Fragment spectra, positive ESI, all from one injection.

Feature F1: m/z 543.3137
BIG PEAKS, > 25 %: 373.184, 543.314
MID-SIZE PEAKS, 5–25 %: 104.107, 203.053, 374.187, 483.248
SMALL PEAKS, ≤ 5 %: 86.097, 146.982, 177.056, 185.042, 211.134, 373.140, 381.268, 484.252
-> Likely formula C26H48O10 ([M+Na]+, ion C26H48NaO10+). Class: Fatty Acyls. Confidence 0.98. Retention time: 305 s.
Annotated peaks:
- m/z 185.042 C6H10NaO5+
- m/z 203.053 C6H12NaO6+
- m/z 211.134 C12H19O3+
- m/z 543.314 precursor
Structure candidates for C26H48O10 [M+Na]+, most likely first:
- 16% CCCCCCCC(CC(=O)O)OC(=O)CC(CCCCCCC)OC1OC(CO)C(O)C(O)C1O (in silico)
- 84% other

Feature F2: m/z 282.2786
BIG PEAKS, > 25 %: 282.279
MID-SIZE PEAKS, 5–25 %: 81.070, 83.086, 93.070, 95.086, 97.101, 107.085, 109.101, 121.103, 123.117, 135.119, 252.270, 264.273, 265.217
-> The ion is C18H36NO+. Confidence 1.00. Retention time: 303 s.
Annotated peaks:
- m/z 81.070 C6H9+
- m/z 83.086 C6H11+
- m/z 93.070 C7H9+
- m/z 95.086 C7H11+
- m/z 97.101 C7H13+
- m/z 107.085 C8H11+
- m/z 109.101 C8H13+
- m/z 123.117 C9H15+
- m/z 252.270 C17H34N+
- m/z 282.279 precursor

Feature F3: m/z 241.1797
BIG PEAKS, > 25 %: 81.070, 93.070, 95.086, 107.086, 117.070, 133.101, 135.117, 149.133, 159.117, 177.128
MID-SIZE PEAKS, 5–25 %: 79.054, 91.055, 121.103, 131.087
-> The ion is C14H25O3+. Confidence 0.98. Retention time: 299 s.
Annotated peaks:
- m/z 79.054 C6H7+
- m/z 81.070 C6H9+
- m/z 91.055 C7H7+
- m/z 93.070 C7H9+
- m/z 95.086 C7H11+
- m/z 107.086 C8H11+
- m/z 117.070 C9H9+
- m/z 135.117 C10H15+
- m/z 149.133 C11H17+
- m/z 159.117 C12H15+
- m/z 177.128 C12H17O+

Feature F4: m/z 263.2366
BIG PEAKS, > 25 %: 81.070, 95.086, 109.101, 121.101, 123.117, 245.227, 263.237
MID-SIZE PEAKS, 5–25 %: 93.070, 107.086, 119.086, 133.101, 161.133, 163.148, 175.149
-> The ion is C18H31O+. Class: Fatty Acyls. Confidence 1.00. Retention time: 297 s.
Annotated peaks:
- m/z 81.070 C6H9+
- m/z 93.070 C7H9+
- m/z 95.086 C7H11+
- m/z 107.086 C8H11+
- m/z 109.101 C8H13+
- m/z 119.086 C9H11+
- m/z 121.101 C9H13+
- m/z 123.117 C9H15+
- m/z 133.101 C10H13+
- m/z 161.133 C12H17+
- m/z 163.148 C12H19+
- m/z 175.149 C13H19+
- m/z 245.227 C18H29+
- m/z 263.237 precursor

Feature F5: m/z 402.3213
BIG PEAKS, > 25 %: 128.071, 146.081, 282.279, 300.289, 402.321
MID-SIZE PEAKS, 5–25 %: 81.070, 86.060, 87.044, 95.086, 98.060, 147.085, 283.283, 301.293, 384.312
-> Ion formula probably C22H44NO5+. Confidence 0.87. Retention time: 301 s.
Annotated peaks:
- m/z 81.070 C6H9+
- m/z 86.060 C4H8NO+
- m/z 87.044 C4H7O2+
- m/z 95.086 C7H11+
- m/z 98.060 C5H8NO+
- m/z 128.071 C6H10NO2+
- m/z 146.081 C6H12NO3+
- m/z 282.279 C18H36NO+
- m/z 300.289 C18H38NO2+
- m/z 384.312 C22H42NO4+
- m/z 402.321 precursor

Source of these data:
Sample origin: Zea mays with Bacillus subtilis
Instrument: Q-Exactive
Preparation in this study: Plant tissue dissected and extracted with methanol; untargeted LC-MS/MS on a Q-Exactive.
Material: corn plant tissue
Treatment: Bacillus subtilis inoculation
Extract: methanol
Dataset: Corn-Bacillus Interaction V
